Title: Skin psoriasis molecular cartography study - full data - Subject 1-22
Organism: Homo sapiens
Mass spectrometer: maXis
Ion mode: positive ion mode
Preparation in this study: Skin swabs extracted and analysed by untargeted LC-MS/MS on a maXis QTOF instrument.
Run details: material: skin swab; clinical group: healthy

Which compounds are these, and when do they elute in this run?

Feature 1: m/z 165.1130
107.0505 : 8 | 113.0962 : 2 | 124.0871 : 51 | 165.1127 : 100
Ion formula C8H13N4+; adduct and structure open. Estimated probability 0.93. Elutes at 9.3 min.
Peak formulas, by exact mass: m/z 124.0871 C6H10N3+ (C2H3N lost); m/z 165.1127 precursor

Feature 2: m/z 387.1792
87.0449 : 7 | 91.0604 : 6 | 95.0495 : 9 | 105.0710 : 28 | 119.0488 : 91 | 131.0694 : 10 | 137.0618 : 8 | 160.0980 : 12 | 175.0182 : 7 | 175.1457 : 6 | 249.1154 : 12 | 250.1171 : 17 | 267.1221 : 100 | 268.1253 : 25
Likely formula C22H26O6 ([M+H]+, ion C22H27O6+). Estimated probability 0.92. Elutes at 5.2 min.
Chance of each structure for C22H26O6 [M+H]+: Cc1ccc(C2OC3COC(c4ccc(C)cc4)OC3C(C(O)CO)O2)cc1 0.25; Cc1ccc(C2OCC(C(O)C(O)C3COC(c4ccc(C)cc4)O3)O2)cc1 0.15; not listed 0.60
Peak formulas, by exact mass: m/z 87.0449 C4H7O2+; m/z 95.0495 C6H7O+; m/z 105.0710 C8H9+; m/z 119.0488 C8H7O+; m/z 131.0694 C6H11O3+; m/z 267.1221 C14H19O5+ (C8H8O lost)

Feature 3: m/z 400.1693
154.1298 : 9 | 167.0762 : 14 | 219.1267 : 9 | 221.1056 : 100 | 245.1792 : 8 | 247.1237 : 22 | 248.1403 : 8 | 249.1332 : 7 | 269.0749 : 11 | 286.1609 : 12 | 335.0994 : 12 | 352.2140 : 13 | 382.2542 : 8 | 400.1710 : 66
Best structure, with high confidence: Quetiapine Sulfoxide, [O-][S+]1c2ccccc2N=C(N2CCN(CCOCCO)CC2)c2ccccc21 (C21H25N3O3S, [M+H]+). Estimated probability 0.96. Elutes at 3.1 min.
Chance of each structure for C21H25N3O3S [M+H]+: Quetiapine Sulfoxide, [O-][S+]1c2ccccc2N=C(N2CCN(CCOCCO)CC2)c2ccccc21 0.96; not listed 0.04
Peak formulas, by exact mass: m/z 167.0762 C9H13NS+•; m/z 221.1056 C15H13N2+ (C6H13NO3S lost); m/z 247.1237 C17H15N2+ (C4H11NO3S lost); m/z 269.0749 C15H13N2OS+ (C6H13NO2 lost); m/z 286.1609 C18H24NS+ (C3H2N2O3 lost); m/z 335.0994 C20H17NO2S+•; m/z 400.1710 precursor

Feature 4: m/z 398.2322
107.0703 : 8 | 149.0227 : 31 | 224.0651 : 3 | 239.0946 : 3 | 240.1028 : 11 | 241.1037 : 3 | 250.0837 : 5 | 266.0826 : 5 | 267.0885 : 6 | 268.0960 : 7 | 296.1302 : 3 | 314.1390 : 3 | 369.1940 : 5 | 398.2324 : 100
Level 3: C24H31NO4 | [M+H]+ | Diethylamino hydroxybenzoyl hexyl benzoate or isomer | CCCCCCOC(=O)c1ccccc1C(=O)c1ccc(N(CC)CC)cc1O. Elutes at 7.0 min.
Peak formulas, by exact mass: m/z 149.0227 C8H5O3+; m/z 239.0946 C15H13NO2+•; m/z 240.1028 C15H14NO2+ (C9H18O2 lost); m/z 267.0885 C16H13NO3+•; m/z 268.0960 C16H14NO3+ (C8H18O lost); m/z 314.1390 C18H20NO4+ (C6H12 lost); m/z 369.1940 C22H27NO4+•; m/z 398.2324 precursor

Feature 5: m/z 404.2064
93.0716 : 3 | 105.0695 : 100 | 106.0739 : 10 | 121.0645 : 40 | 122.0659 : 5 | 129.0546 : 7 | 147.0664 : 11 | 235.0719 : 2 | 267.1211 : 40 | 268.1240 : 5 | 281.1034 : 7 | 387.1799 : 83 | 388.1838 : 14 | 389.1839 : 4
Likely formula C22H26O6 ([M+NH4]+, ion C22H30NO6+). Estimated probability 0.96. Elutes at 4.8 min.
Chance of each structure for C22H26O6 [M+NH4]+: Cc1ccc(C2OC3COC(c4ccc(C)cc4)OC3C(C(O)CO)O2)cc1 0.47; Cc1cccc(C2OC3COC(c4cccc(C)c4)OC3C(C(O)CO)O2)c1 0.06; Cc1ccccc1C1OC2COC(c3ccccc3C)OC2C(C(O)CO)O1 0.05; Cc1ccc(C2OCC(C3OC(c4ccc(C)cc4)OC3C(O)CO)O2)cc1 0.04; not listed 0.38
Peak formulas, by exact mass: m/z 105.0695 C8H9+; m/z 121.0645 C8H9O+; m/z 129.0546 C6H9O3+; m/z 267.1211 C14H19O5+ (C8H11NO lost); m/z 281.1034 C14H17O6+ (C8H13N lost); m/z 387.1799 C22H27O6+ (NH3 lost)

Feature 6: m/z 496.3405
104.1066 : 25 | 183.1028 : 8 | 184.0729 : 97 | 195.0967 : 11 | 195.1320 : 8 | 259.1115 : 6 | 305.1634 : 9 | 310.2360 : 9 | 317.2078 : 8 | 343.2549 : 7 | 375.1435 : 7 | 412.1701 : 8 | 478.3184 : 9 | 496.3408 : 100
[M+H]+ of LPC 16:0, C24H50NO7P (rule-based lipid annotation). Elutes at 5.9 min.
Peak formulas, by exact mass: m/z 104.1066 C5H14NO+; m/z 183.1028 C10H15O3+; m/z 184.0729 C5H15NO4P+; m/z 496.3408 precursor

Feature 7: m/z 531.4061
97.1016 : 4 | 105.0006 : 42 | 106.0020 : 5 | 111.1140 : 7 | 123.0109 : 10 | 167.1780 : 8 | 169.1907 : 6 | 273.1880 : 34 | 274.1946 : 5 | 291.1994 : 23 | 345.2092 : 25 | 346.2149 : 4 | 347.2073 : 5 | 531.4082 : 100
[M+H]+ of C30H58O5S; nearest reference C(CCCC(O)CCCCC)CCOC(=O)CCSCCC(=O)OCCCCCCCCCCCC, or a close isomer. The spectrum does not place double bonds or branches. Elutes at 8.9 min.
Peak formulas, by exact mass: m/z 97.1016 C7H13+; m/z 105.0006 C3H5O2S+; m/z 123.0109 C3H7O3S+; m/z 167.1780 C12H23+; m/z 273.1880 C15H29O2S+; m/z 291.1994 C15H31O3S+; m/z 345.2092 C18H33O4S+ (C12H26O lost); m/z 531.4082 precursor

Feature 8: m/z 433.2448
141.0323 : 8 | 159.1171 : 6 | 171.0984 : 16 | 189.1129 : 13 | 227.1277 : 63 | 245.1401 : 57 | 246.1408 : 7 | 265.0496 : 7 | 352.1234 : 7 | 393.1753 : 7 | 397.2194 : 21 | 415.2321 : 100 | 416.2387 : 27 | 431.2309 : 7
Best ion formula, uncertain: C21H37O9+. Elutes at 4.5 min.
Peak formulas, by exact mass: m/z 159.1171 C12H15+; m/z 189.1129 C9H17O4+; m/z 227.1277 C12H19O4+; m/z 397.2194 C21H33O7+ (2 H2O lost); m/z 415.2321 C21H35O8+ (H2O lost); m/z 416.2387 C21H36O8+•

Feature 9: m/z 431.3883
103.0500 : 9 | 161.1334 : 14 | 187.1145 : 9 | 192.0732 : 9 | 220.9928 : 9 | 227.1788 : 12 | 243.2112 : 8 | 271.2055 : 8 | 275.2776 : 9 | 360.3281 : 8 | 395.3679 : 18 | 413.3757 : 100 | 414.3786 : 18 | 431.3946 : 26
Ion formula C29H51O2+; adduct and structure open. Estimated probability 0.97. Elutes at 7.8 min.
Peak formulas, by exact mass: m/z 161.1334 C12H17+; m/z 227.1788 C17H23+; m/z 243.2112 C18H27+ (C11H24O2 lost); m/z 395.3679 C29H47+ (2 H2O lost); m/z 413.3757 C29H49O+ (H2O lost)

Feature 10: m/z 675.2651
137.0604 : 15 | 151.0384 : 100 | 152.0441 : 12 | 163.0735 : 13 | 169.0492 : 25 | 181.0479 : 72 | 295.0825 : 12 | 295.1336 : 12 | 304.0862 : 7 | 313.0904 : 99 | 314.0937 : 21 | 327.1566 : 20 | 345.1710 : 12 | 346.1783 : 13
Likely formula C34H42O14 ([M+H]+, ion C34H43O14+). Estimated probability 0.94. Elutes at 3.7 min.
Chance of each structure for C34H42O14 [M+H]+: COc1cc(CC(CO)C(CO)Cc2ccc(OC3OC(COC(=O)c4ccc(O)c(OC)c4)C(O)C(O)C3O)c(OC)c2)ccc1O 0.44; not listed 0.56
Peak formulas, by exact mass: m/z 137.0604 C8H9O2+; m/z 151.0384 C8H7O3+; m/z 169.0492 C8H9O4+; m/z 295.0825 C14H15O7+; m/z 295.1336 C19H19O3+; m/z 313.0904 C14H17O8+; m/z 327.1566 C20H23O4+; m/z 345.1710 C20H25O5+; m/z 346.1783 C20H26O5+•

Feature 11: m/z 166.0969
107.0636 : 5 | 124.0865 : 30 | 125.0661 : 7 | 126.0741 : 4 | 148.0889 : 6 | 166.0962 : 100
Likely formula C8H11N3O ([M+H]+, ion C8H12N3O+). Estimated probability 0.94. Elutes at 8.4 min.
Chance of each structure for C8H11N3O [M+H]+: CC(=O)Nc1c(N)cccc1N (in silico) 0.10; N-(2,4-diaminophenyl)acetamide, CC(=O)Nc1ccc(N)cc1N 0.08; CC(=O)Nc1cc(C)cc(N)n1 (in silico) 0.03; not listed 0.79
Peak formulas, by exact mass: m/z 124.0865 C6H10N3+ (C2H2O lost); m/z 166.0962 precursor

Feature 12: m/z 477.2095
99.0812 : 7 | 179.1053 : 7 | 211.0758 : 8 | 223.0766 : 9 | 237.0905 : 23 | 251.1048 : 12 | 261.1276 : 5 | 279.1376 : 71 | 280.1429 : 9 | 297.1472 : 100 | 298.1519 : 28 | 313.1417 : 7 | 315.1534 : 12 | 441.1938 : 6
Likely formula C25H32O9 ([M+H]+, ion C25H33O9+). Estimated probability 0.94. Elutes at 3.5 min.
Peak formulas, by exact mass: m/z 99.0812 C6H11O+; m/z 179.1053 C11H15O2+; m/z 211.0758 C14H11O2+; m/z 223.0766 C15H11O2+; m/z 237.0905 C16H13O2+; m/z 251.1048 C17H15O2+; m/z 261.1276 C19H17O+; m/z 279.1376 C19H19O2+ (C6H14O7 lost); m/z 297.1472 C19H21O3+ (C6H12O6 lost); m/z 313.1417 C19H21O4+ (C6H12O5 lost); m/z 441.1938 C25H29O7+ (2 H2O lost)

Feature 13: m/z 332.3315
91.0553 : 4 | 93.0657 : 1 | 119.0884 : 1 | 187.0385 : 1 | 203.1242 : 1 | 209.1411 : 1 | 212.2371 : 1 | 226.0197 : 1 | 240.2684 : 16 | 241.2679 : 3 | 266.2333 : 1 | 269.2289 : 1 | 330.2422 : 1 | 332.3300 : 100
[M]+ of C23H42N: Benzyl-dimethyl-tetradecylammonium, CCCCCCCCCCCCCC[N+](C)(C)Cc1ccccc1, or an isomer much like it. Estimated probability 0.92. Elutes at 6.2 min.
Chance of each structure for C23H42N [M]+: Benzyl-dimethyl-tetradecylammonium, CCCCCCCCCCCCCC[N+](C)(C)Cc1ccccc1 0.92; not listed 0.08
Peak formulas, by exact mass: m/z 91.0553 C7H7+; m/z 212.2371 C14H30N+ (C9H12 lost); m/z 240.2684 C16H34N+ (C7H8 lost); m/z 332.3300 precursor

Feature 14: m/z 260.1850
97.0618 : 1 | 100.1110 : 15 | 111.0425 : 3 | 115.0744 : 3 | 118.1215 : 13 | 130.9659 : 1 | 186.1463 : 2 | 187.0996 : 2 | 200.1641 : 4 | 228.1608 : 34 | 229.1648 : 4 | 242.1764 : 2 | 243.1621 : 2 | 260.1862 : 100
Ion formula C13H26NO4+; adduct and structure open. Estimated probability 1.00. Elutes at 3.7 min.
Peak formulas, by exact mass: m/z 100.1110 C6H14N+ (C7H12O4 lost); m/z 115.0744 C6H11O2+ (C7H15NO2 lost); m/z 118.1215 C6H16NO+ (C7H10O3 lost); m/z 200.1641 C11H22NO2+ (C2H4O2 lost); m/z 228.1608 C12H22NO3+ (CH4O lost); m/z 242.1764 C13H24NO3+ (H2O lost); m/z 260.1862 precursor

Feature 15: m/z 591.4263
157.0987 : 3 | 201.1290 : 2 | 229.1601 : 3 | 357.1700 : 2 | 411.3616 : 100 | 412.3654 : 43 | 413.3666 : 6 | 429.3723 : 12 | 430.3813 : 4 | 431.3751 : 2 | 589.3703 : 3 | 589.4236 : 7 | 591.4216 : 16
Likely formula C35H58O7 ([M+H]+, ion C35H59O7+). Estimated probability 0.93. Elutes at 7.1 min.
Chance of each structure for C35H58O7 [M+H]+: CCC(CCC(C)C1CCC2C3C(=O)C=C4CC(OC5OC(CO)C(O)C(O)C5O)CCC4(C)C3CCC12C)C(C)C 0.47; not listed 0.53
Peak formulas, by exact mass: m/z 411.3616 C29H47O+ (C6H12O6 lost); m/z 429.3723 C29H49O2+ (C6H10O5 lost); m/z 591.4216 precursor

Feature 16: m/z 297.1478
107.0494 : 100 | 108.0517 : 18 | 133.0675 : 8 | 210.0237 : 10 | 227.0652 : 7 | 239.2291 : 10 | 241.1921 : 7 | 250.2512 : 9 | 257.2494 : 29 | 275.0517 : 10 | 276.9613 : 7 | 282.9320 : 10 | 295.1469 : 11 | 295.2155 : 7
Likely formula C19H20O3 ([M+H]+, ion C19H21O3+). Estimated probability 0.91. Elutes at 4.5 min.
Chance of each structure for C19H20O3 [M+H]+: Platyphyllenone, O=C(C=CCCc1ccc(O)cc1)CCc1ccc(O)cc1 0.38; not listed 0.62
Peak formulas, by exact mass: m/z 107.0494 C7H7O+ (C12H14O2 lost)

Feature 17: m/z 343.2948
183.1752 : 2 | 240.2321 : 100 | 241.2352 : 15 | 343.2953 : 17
Ion formula C19H39N2O3+; adduct and structure open. Estimated probability 1.00. Elutes at 4.7 min.
Peak formulas, by exact mass: m/z 240.2321 C15H30NO+ (C4H9NO2 lost); m/z 343.2953 precursor
